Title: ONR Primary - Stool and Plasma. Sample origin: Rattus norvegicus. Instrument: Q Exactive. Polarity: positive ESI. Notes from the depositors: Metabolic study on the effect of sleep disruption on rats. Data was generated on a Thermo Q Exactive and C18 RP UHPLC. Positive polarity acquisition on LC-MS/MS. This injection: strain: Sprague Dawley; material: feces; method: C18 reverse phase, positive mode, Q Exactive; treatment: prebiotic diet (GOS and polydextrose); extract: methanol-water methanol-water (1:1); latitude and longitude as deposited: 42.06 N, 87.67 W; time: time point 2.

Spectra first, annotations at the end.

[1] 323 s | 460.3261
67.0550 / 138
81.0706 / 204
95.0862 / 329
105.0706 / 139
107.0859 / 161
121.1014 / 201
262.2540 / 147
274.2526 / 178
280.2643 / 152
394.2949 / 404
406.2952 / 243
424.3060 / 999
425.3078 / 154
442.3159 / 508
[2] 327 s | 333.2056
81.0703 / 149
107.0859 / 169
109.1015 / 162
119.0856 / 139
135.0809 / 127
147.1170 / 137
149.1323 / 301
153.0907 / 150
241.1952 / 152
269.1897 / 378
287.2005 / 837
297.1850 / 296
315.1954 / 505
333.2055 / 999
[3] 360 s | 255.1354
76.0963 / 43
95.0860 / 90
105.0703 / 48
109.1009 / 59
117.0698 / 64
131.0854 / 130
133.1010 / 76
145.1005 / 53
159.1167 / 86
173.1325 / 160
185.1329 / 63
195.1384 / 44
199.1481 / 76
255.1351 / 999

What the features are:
1 (460.3261): Composition C24H46NO7+; not identified further.
Peaks: 67.0550 C5H7+; 81.0706 C6H9+; 95.0862 C7H11+; 105.0706 C8H9+; 107.0859 C8H11+; 121.1014 C9H13+; 262.2540 C18H32N+; 280.2643 C18H34NO+; 394.2949 C23H40NO4+; 406.2952 C24H40NO4+; 424.3060 C24H42NO5+; 442.3159 C24H44NO6+
2 (333.2056): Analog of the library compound (C=CC1(C)CC(O)C2(CCC3C(C)(C(=O)O)CCCC3(C)C2=O)C1); mass difference -2.0157, -H2. Ion C20H29O4+, neutral C20H28O4. The scaffold is a hypothesis.
Peaks: 107.0859 C8H11+; 109.1015 C8H13+; 119.0856 C9H11+; 147.1170 C11H15+; 149.1323 C11H17+; 241.1952 C18H25+; 269.1897 C19H25O+; 287.2005 C19H27O2+; 297.1850 C20H25O2+; 315.1954 C20H27O3+; 333.2055 precursor
3 (255.1354): Composition C15H20NaO2+; not identified further. Another ion of the same compound would help confirm this.
Peaks: 95.0860 C7H11+; 105.0703 C8H9+; 109.1009 C8H13+; 117.0698 C9H9+; 131.0854 C10H11+; 133.1010 C10H13+; 145.1005 C11H13+; 159.1167 C12H15+; 173.1325 C13H17+; 185.1329 C14H17+; 195.1384 C12H19O2+; 255.1351 precursor
